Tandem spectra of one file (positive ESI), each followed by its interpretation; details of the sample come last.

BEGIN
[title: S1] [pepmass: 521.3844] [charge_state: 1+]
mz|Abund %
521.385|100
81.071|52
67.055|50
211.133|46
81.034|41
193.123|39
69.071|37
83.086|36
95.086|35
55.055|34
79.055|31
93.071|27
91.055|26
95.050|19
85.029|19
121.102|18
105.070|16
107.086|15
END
The ion is C31H53O6+. Collision energy 27.5.
Peaks: 55.055 = C4H7+; 67.055 = C5H7+; 69.071 = C5H9+; 79.055 = C6H7+; 81.034 = C5H5O+; 81.071 = C6H9+; 83.086 = C6H11+; 85.029 = C4H5O2+; 91.055 = C7H7+; 93.071 = C7H9+; 95.050 = C6H7O+; 95.086 = C7H11+; 105.070 = C8H9+; 107.086 = C8H11+; 121.102 = C9H13+; 193.123 = C12H17O2+; 211.133 = C12H19O3+; 521.385 = C31H53O6+ (precursor)

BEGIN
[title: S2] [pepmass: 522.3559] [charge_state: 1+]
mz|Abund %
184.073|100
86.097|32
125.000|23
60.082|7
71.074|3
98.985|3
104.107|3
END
Fragments are those of a lysophosphatidylcholine. Mass fits LPC 18:1, C26H52NO7P, as [M+H]+. Collision energy 27.5.
Peaks: 60.082 = C3H10N+; 86.097 = C5H12N+; 125.000 = C2H6O4P+; 184.073 = C5H15NO4P+

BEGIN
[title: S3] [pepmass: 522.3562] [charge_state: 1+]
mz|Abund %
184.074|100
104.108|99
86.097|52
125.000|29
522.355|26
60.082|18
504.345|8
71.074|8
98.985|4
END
Level 3: LPC 18:1 | C26H52NO7P | [M+H]+. Collision energy 27.5.
Peaks: 60.082 = C3H10N+; 86.097 = C5H12N+; 98.985 = H4O4P+; 104.108 = C5H14NO+; 125.000 = C2H6O4P+; 184.074 = C5H15NO4P+; 504.345 = C26H51NO6P+ (H2O lost); 522.355 = C26H53NO7P+ (precursor)

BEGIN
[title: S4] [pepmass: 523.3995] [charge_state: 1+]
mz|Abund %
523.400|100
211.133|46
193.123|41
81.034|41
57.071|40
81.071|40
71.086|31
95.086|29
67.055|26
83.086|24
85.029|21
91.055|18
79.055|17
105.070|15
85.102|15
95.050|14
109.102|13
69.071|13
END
Best ion formula, uncertain: C31H55O6+. Collision energy 27.5.
Peaks: 57.071 = C4H9+; 67.055 = C5H7+; 69.071 = C5H9+; 71.086 = C5H11+; 79.055 = C6H7+; 81.034 = C5H5O+; 81.071 = C6H9+; 83.086 = C6H11+; 85.029 = C4H5O2+; 85.102 = C6H13+; 91.055 = C7H7+; 95.050 = C6H7O+; 95.086 = C7H11+; 105.070 = C8H9+; 109.102 = C8H13+; 193.123 = C12H17O2+; 211.133 = C12H19O3+; 523.400 = C31H55O6+ (precursor)

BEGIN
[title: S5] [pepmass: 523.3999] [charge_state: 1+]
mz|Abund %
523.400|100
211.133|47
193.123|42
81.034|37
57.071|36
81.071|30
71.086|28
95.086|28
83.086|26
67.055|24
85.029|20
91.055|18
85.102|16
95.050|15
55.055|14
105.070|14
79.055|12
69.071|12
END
Best ion formula, uncertain: C31H55O6+. Collision energy 27.5.
Peaks: 55.055 = C4H7+; 57.071 = C4H9+; 67.055 = C5H7+; 69.071 = C5H9+; 71.086 = C5H11+; 79.055 = C6H7+; 81.034 = C5H5O+; 81.071 = C6H9+; 83.086 = C6H11+; 85.029 = C4H5O2+; 85.102 = C6H13+; 91.055 = C7H7+; 95.050 = C6H7O+; 95.086 = C7H11+; 105.070 = C8H9+; 193.123 = C12H17O2+; 211.133 = C12H19O3+; 523.400 = C31H55O6+ (precursor)

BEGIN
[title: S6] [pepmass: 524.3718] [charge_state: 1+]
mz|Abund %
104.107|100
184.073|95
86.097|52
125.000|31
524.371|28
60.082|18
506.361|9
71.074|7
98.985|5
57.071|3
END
LPC 18:0, C26H54NO7P, [M+H]+; lysophosphatidylcholine by its class-specific fragments. The spectrum gives chain length, not branching or attachment site. Collision energy 27.5.
Peaks: 60.082 = C3H10N+; 86.097 = C5H12N+; 98.985 = H4O4P+; 104.107 = C5H14NO+; 125.000 = C2H6O4P+; 184.073 = C5H15NO4P+; 506.361 = C26H53NO6P+ (H2O lost); 524.371 = C26H55NO7P+ (precursor)

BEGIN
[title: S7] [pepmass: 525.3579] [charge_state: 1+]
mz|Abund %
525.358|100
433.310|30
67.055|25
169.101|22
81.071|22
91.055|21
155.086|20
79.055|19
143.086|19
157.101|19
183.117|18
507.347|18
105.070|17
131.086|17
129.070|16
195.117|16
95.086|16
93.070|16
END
The ion is C33H49O5+. Collision energy 27.5.
Peaks: 67.055 = C5H7+; 79.055 = C6H7+; 81.071 = C6H9+; 91.055 = C7H7+; 93.070 = C7H9+; 95.086 = C7H11+; 105.070 = C8H9+; 129.070 = C10H9+; 131.086 = C10H11+; 143.086 = C11H11+; 155.086 = C12H11+; 157.101 = C12H13+; 169.101 = C13H13+; 183.117 = C14H15+; 195.117 = C15H15+; 433.310 = C30H41O2+ (C3H8O3 lost); 507.347 = C33H47O4+ (H2O lost); 525.358 = C33H49O5+ (precursor)

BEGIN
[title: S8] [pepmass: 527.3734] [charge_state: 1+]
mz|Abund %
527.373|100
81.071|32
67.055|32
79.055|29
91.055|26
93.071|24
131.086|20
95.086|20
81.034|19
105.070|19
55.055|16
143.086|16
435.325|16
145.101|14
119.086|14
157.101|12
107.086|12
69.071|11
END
The ion is C33H51O5+. Collision energy 27.5.
Peaks: 55.055 = C4H7+; 67.055 = C5H7+; 69.071 = C5H9+; 79.055 = C6H7+; 81.034 = C5H5O+; 81.071 = C6H9+; 91.055 = C7H7+; 93.071 = C7H9+; 95.086 = C7H11+; 105.070 = C8H9+; 107.086 = C8H11+; 119.086 = C9H11+; 131.086 = C10H11+; 143.086 = C11H11+; 145.101 = C11H13+; 157.101 = C12H13+; 435.325 = C30H43O2+ (C3H8O3 lost); 527.373 = C33H51O5+ (precursor)

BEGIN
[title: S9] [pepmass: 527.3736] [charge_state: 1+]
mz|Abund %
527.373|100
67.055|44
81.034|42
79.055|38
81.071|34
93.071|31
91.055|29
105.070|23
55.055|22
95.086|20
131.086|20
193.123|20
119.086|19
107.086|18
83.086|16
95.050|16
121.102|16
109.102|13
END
The ion is C33H51O5+. Collision energy 27.5.
Peaks: 55.055 = C4H7+; 67.055 = C5H7+; 79.055 = C6H7+; 81.034 = C5H5O+; 81.071 = C6H9+; 83.086 = C6H11+; 91.055 = C7H7+; 93.071 = C7H9+; 95.050 = C6H7O+; 95.086 = C7H11+; 105.070 = C8H9+; 107.086 = C8H11+; 109.102 = C8H13+; 119.086 = C9H11+; 121.102 = C9H13+; 131.086 = C10H11+; 193.123 = C12H17O2+; 527.373 = C33H51O5+ (precursor)

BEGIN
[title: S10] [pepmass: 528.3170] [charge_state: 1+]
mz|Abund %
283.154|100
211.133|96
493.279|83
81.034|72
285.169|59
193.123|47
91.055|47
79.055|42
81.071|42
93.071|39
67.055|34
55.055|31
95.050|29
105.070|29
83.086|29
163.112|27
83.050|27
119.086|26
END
Ion C27H46NO9+, likely [M+NH4]+ of C27H42O9; structure open. Collision energy 27.5.
Peaks: 55.055 = C4H7+; 67.055 = C5H7+; 79.055 = C6H7+; 81.034 = C5H5O+; 81.071 = C6H9+; 83.050 = C5H7O+; 83.086 = C6H11+; 91.055 = C7H7+; 93.071 = C7H9+; 95.050 = C6H7O+; 105.070 = C8H9+; 119.086 = C9H11+; 163.112 = C11H15O+; 193.123 = C12H17O2+; 211.133 = C12H19O3+; 283.154 = C15H23O5+; 285.169 = C15H25O5+; 493.279 = C27H41O8+ (H2O + NH3 lost)

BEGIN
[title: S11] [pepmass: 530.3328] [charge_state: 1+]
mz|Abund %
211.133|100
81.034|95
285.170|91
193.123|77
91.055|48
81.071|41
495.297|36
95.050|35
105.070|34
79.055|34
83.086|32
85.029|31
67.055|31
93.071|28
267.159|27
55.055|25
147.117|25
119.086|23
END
Ion C27H48NO9+, likely [M+NH4]+ of C27H44O9; structure open. Collision energy 27.5.
Peaks: 55.055 = C4H7+; 67.055 = C5H7+; 79.055 = C6H7+; 81.034 = C5H5O+; 81.071 = C6H9+; 83.086 = C6H11+; 85.029 = C4H5O2+; 91.055 = C7H7+; 93.071 = C7H9+; 95.050 = C6H7O+; 105.070 = C8H9+; 119.086 = C9H11+; 147.117 = C11H15+; 193.123 = C12H17O2+; 211.133 = C12H19O3+; 267.159 = C15H23O4+; 285.170 = C15H25O5+; 495.297 = C27H43O8+ (H2O + NH3 lost)

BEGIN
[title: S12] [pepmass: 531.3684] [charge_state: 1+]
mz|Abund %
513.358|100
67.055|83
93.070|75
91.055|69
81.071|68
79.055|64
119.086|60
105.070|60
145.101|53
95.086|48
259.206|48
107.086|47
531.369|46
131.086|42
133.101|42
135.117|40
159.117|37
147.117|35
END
The ion is C32H51O6+. Collision energy 27.5.
Peaks: 67.055 = C5H7+; 79.055 = C6H7+; 81.071 = C6H9+; 91.055 = C7H7+; 93.070 = C7H9+; 95.086 = C7H11+; 105.070 = C8H9+; 107.086 = C8H11+; 119.086 = C9H11+; 131.086 = C10H11+; 133.101 = C10H13+; 135.117 = C10H15+; 145.101 = C11H13+; 147.117 = C11H15+; 159.117 = C12H15+; 259.206 = C18H27O+; 513.358 = C32H49O5+ (H2O lost); 531.369 = C32H51O6+ (precursor)

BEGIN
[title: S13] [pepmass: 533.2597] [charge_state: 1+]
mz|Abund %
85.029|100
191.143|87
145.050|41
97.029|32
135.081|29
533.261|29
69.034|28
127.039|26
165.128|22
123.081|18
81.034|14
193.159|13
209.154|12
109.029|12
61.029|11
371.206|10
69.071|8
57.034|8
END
The ion is C25H41O12+. Collision energy 27.5.
Peaks: 57.034 = C3H5O+; 61.029 = C2H5O2+; 69.034 = C4H5O+; 69.071 = C5H9+; 81.034 = C5H5O+; 85.029 = C4H5O2+; 97.029 = C5H5O2+; 109.029 = C6H5O2+; 123.081 = C8H11O+; 127.039 = C6H7O3+; 135.081 = C9H11O+; 145.050 = C6H9O4+; 165.128 = C11H17O+; 191.143 = C13H19O+; 193.159 = C13H21O+; 209.154 = C13H21O2+; 371.206 = C19H31O7+; 533.261 = C25H41O12+ (precursor)

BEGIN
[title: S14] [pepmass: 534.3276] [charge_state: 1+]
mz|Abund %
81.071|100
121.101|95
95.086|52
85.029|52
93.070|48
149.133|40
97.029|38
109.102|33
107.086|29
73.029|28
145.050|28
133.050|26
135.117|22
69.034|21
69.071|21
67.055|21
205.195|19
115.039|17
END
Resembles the [M+NH4]+ spectrum of Linalyl beta-vicianoside (C=CC(C)(CCC=C(C)C)OC1OC(COC2OCC(O)C(O)C2O)C(O)C(O)C1O, m/z 466.2647); the precursor differs by +C5H8. So [M+NH4]+ of C26H44O10. The scaffold is a hypothesis. Collision energy 27.5.
Peaks: 67.055 = C5H7+; 69.034 = C4H5O+; 69.071 = C5H9+; 73.029 = C3H5O2+; 81.071 = C6H9+; 85.029 = C4H5O2+; 93.070 = C7H9+; 95.086 = C7H11+; 97.029 = C5H5O2+; 109.102 = C8H13+; 115.039 = C5H7O3+; 121.101 = C9H13+; 133.050 = C5H9O4+; 135.117 = C10H15+; 145.050 = C6H9O4+; 149.133 = C11H17+; 205.195 = C15H25+

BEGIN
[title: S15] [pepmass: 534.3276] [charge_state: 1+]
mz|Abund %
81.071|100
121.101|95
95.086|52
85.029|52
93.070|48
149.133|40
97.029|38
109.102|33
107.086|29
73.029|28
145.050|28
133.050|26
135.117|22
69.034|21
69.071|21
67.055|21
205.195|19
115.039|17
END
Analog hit: Linalyl beta-vicianoside | C=CC(C)(CCC=C(C)C)OC1OC(COC2OCC(O)C(O)C2O)C(O)C(O)C1O | [M+NH4]+ | delta +68.0626 | +C5H8. That gives C26H44O10 ([M+NH4]+). The link is tentative. Collision energy 27.5.
Peaks: 67.055 = C5H7+; 69.034 = C4H5O+; 69.071 = C5H9+; 73.029 = C3H5O2+; 81.071 = C6H9+; 85.029 = C4H5O2+; 93.070 = C7H9+; 95.086 = C7H11+; 97.029 = C5H5O2+; 109.102 = C8H13+; 115.039 = C5H7O3+; 121.101 = C9H13+; 133.050 = C5H9O4+; 135.117 = C10H15+; 145.050 = C6H9O4+; 149.133 = C11H17+; 205.195 = C15H25+

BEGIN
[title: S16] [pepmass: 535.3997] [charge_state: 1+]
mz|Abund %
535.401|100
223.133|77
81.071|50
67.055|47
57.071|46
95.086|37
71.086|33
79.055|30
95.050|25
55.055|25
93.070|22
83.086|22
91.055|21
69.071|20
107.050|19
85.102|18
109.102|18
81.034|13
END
The ion is C32H55O6+. Collision energy 27.5.
Peaks: 55.055 = C4H7+; 57.071 = C4H9+; 67.055 = C5H7+; 69.071 = C5H9+; 71.086 = C5H11+; 79.055 = C6H7+; 81.034 = C5H5O+; 81.071 = C6H9+; 83.086 = C6H11+; 85.102 = C6H13+; 91.055 = C7H7+; 93.070 = C7H9+; 95.050 = C6H7O+; 95.086 = C7H11+; 107.050 = C7H7O+; 109.102 = C8H13+; 223.133 = C13H19O3+; 535.401 = C32H55O6+ (precursor)

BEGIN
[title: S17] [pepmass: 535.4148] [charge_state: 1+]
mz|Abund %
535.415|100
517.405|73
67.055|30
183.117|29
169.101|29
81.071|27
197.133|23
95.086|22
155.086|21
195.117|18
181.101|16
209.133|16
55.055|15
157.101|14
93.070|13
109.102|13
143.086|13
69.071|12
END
The ion is C36H55O3+. Collision energy 27.5.
Peaks: 55.055 = C4H7+; 67.055 = C5H7+; 69.071 = C5H9+; 81.071 = C6H9+; 93.070 = C7H9+; 95.086 = C7H11+; 109.102 = C8H13+; 143.086 = C11H11+; 155.086 = C12H11+; 157.101 = C12H13+; 169.101 = C13H13+; 181.101 = C14H13+; 183.117 = C14H15+; 195.117 = C15H15+; 197.133 = C15H17+; 209.133 = C16H17+; 517.405 = C36H53O2+ (H2O lost); 535.415 = C36H55O3+ (precursor)

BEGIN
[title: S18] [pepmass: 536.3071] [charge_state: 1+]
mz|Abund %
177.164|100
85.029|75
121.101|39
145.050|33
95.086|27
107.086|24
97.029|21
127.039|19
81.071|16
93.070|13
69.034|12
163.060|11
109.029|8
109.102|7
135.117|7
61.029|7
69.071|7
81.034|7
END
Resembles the [M+NH4]+ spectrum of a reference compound (CC(O)C=CC1C(C)CC(OC2OC(COC3OCC(O)(CO)C3O)C(O)C(O)C2O)CC1(C)C, m/z 524.3065); the precursor differs by +C. That gives C25H42O11 ([M+NH4]+). Treat the relationship as a lead only. Collision energy 27.5.
Peaks: 69.034 = C4H5O+; 69.071 = C5H9+; 81.034 = C5H5O+; 81.071 = C6H9+; 85.029 = C4H5O2+; 93.070 = C7H9+; 95.086 = C7H11+; 97.029 = C5H5O2+; 107.086 = C8H11+; 109.029 = C6H5O2+; 109.102 = C8H13+; 121.101 = C9H13+; 127.039 = C6H7O3+; 135.117 = C10H15+; 145.050 = C6H9O4+; 163.060 = C6H11O5+; 177.164 = C13H21+

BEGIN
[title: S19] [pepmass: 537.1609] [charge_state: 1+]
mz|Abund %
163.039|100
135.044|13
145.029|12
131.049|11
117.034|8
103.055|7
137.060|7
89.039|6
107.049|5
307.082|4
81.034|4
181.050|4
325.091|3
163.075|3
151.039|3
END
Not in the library, but it fragments like a known compound (C=C1C(O)CC2C(C(=O)O)=COC(OC3OC(COC(=O)C=Cc4ccc(O)cc4)C(O)C(O)C3O)C12) offset by +15.9949 = +O. Formula C25H28O13, [M+H]+. The link is tentative. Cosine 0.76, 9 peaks. Collision energy 27.5.
Peaks: 81.034 = C5H5O+; 107.049 = C7H7O+; 131.049 = C9H7O+; 135.044 = C8H7O2+; 137.060 = C8H9O2+; 163.039 = C9H7O3+; 181.050 = C9H9O4+; 307.082 = C15H15O7+

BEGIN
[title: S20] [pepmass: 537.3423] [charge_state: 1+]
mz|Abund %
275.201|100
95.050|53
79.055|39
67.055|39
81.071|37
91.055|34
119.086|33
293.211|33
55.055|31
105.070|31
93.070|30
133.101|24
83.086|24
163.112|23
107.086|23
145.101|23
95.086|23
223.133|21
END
The ion is C30H49O8+. Collision energy 27.5.
Peaks: 55.055 = C4H7+; 67.055 = C5H7+; 79.055 = C6H7+; 81.071 = C6H9+; 83.086 = C6H11+; 91.055 = C7H7+; 93.070 = C7H9+; 95.050 = C6H7O+; 95.086 = C7H11+; 105.070 = C8H9+; 107.086 = C8H11+; 119.086 = C9H11+; 133.101 = C10H13+; 145.101 = C11H13+; 163.112 = C11H15O+; 223.133 = C13H19O3+; 275.201 = C18H27O2+; 293.211 = C18H29O3+

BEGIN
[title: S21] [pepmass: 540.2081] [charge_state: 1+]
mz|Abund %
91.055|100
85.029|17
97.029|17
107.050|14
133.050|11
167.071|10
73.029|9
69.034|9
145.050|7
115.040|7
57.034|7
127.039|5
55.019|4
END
Ion C25H34NO12+, likely [M+NH4]+ of C25H30O12; structure open. Collision energy 27.5.
Peaks: 57.034 = C3H5O+; 69.034 = C4H5O+; 73.029 = C3H5O2+; 85.029 = C4H5O2+; 91.055 = C7H7+; 97.029 = C5H5O2+; 107.050 = C7H7O+; 115.040 = C5H7O3+; 127.039 = C6H7O3+; 133.050 = C5H9O4+; 145.050 = C6H9O4+; 167.071 = C9H11O3+

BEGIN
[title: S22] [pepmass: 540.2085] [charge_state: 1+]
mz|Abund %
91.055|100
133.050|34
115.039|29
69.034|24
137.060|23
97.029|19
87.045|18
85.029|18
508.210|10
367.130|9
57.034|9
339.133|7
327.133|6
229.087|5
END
Ion C25H34NO12+, likely [M+NH4]+ of C25H30O12; structure open. Collision energy 27.5.
Peaks: 57.034 = C3H5O+; 69.034 = C4H5O+; 85.029 = C4H5O2+; 87.045 = C4H7O2+; 91.055 = C7H7+; 97.029 = C5H5O2+; 115.039 = C5H7O3+; 133.050 = C5H9O4+; 137.060 = C8H9O2+; 229.087 = C14H13O3+

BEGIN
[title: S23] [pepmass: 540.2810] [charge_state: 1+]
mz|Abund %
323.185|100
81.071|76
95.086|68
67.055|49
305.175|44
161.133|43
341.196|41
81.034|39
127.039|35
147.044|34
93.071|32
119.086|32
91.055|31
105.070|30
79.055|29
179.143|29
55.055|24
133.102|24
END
Ion C27H42NO10+, likely [M+NH4]+ of C27H38O10; structure open. Collision energy 27.5.
Peaks: 55.055 = C4H7+; 67.055 = C5H7+; 79.055 = C6H7+; 81.034 = C5H5O+; 81.071 = C6H9+; 91.055 = C7H7+; 93.071 = C7H9+; 95.086 = C7H11+; 105.070 = C8H9+; 119.086 = C9H11+; 127.039 = C6H7O3+; 133.102 = C10H13+; 147.044 = C9H7O2+; 161.133 = C12H17+; 179.143 = C12H19O+; 305.175 = C18H25O4+; 323.185 = C18H27O5+; 341.196 = C18H29O6+

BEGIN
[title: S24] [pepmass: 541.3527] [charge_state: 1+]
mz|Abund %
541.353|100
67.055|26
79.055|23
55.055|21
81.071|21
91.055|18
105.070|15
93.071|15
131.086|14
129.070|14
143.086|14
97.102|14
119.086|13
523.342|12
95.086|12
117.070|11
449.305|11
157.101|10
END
The ion is C33H49O6+. Collision energy 27.5.
Peaks: 55.055 = C4H7+; 67.055 = C5H7+; 79.055 = C6H7+; 81.071 = C6H9+; 91.055 = C7H7+; 93.071 = C7H9+; 95.086 = C7H11+; 97.102 = C7H13+; 105.070 = C8H9+; 117.070 = C9H9+; 119.086 = C9H11+; 129.070 = C10H9+; 131.086 = C10H11+; 143.086 = C11H11+; 157.101 = C12H13+; 449.305 = C30H41O3+ (C3H8O3 lost); 523.342 = C33H47O5+ (H2O lost); 541.353 = C33H49O6+ (precursor)

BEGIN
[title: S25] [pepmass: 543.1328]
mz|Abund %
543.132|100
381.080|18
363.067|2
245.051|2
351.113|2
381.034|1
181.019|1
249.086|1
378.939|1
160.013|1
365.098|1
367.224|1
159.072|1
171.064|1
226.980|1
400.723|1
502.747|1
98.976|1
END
No annotation. Collision energy 27.5.

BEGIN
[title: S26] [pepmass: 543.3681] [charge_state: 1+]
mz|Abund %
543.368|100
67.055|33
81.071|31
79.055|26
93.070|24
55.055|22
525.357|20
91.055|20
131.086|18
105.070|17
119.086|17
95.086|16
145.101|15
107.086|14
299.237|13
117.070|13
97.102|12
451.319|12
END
The ion is C33H51O6+. Collision energy 27.5.
Peaks: 55.055 = C4H7+; 67.055 = C5H7+; 79.055 = C6H7+; 81.071 = C6H9+; 91.055 = C7H7+; 93.070 = C7H9+; 95.086 = C7H11+; 97.102 = C7H13+; 105.070 = C8H9+; 107.086 = C8H11+; 117.070 = C9H9+; 119.086 = C9H11+; 131.086 = C10H11+; 145.101 = C11H13+; 299.237 = C21H31O+; 525.357 = C33H49O5+ (H2O lost); 543.368 = C33H51O6+ (precursor)

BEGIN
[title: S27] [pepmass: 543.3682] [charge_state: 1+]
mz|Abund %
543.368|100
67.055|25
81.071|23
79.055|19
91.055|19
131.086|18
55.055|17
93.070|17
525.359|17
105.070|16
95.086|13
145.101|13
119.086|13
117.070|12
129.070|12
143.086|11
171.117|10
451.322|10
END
The ion is C33H51O6+. Collision energy 27.5.
Peaks: 55.055 = C4H7+; 67.055 = C5H7+; 79.055 = C6H7+; 81.071 = C6H9+; 91.055 = C7H7+; 93.070 = C7H9+; 95.086 = C7H11+; 105.070 = C8H9+; 117.070 = C9H9+; 119.086 = C9H11+; 129.070 = C10H9+; 131.086 = C10H11+; 143.086 = C11H11+; 145.101 = C11H13+; 171.117 = C13H15+; 451.322 = C30H43O3+ (C3H8O3 lost); 525.359 = C33H49O5+ (H2O lost); 543.368 = C33H51O6+ (precursor)

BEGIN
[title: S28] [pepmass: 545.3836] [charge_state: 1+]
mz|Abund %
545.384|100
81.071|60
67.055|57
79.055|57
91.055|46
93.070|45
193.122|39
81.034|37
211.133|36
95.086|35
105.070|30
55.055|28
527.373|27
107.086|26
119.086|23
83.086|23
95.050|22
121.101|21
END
The ion is C33H53O6+. Collision energy 27.5.
Peaks: 55.055 = C4H7+; 67.055 = C5H7+; 79.055 = C6H7+; 81.034 = C5H5O+; 81.071 = C6H9+; 83.086 = C6H11+; 91.055 = C7H7+; 93.070 = C7H9+; 95.050 = C6H7O+; 95.086 = C7H11+; 105.070 = C8H9+; 107.086 = C8H11+; 119.086 = C9H11+; 121.101 = C9H13+; 193.122 = C12H17O2+; 211.133 = C12H19O3+; 527.373 = C33H51O5+ (H2O lost); 545.384 = C33H53O6+ (precursor)

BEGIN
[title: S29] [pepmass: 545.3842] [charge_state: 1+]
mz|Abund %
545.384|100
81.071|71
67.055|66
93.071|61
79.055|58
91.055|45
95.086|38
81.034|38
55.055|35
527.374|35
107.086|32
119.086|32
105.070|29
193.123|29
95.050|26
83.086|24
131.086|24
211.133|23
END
The ion is C33H53O6+. Collision energy 27.5.
Peaks: 55.055 = C4H7+; 67.055 = C5H7+; 79.055 = C6H7+; 81.034 = C5H5O+; 81.071 = C6H9+; 83.086 = C6H11+; 91.055 = C7H7+; 93.071 = C7H9+; 95.050 = C6H7O+; 95.086 = C7H11+; 105.070 = C8H9+; 107.086 = C8H11+; 119.086 = C9H11+; 131.086 = C10H11+; 193.123 = C12H17O2+; 211.133 = C12H19O3+; 527.374 = C33H51O5+ (H2O lost); 545.384 = C33H53O6+ (precursor)

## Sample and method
Species named by the depositors: Nyssa sinensis
Mass spectrometer: Q Exactive
Title: Reference metabolome of Nyssa sinensis, several tissues, redundant spectra removed
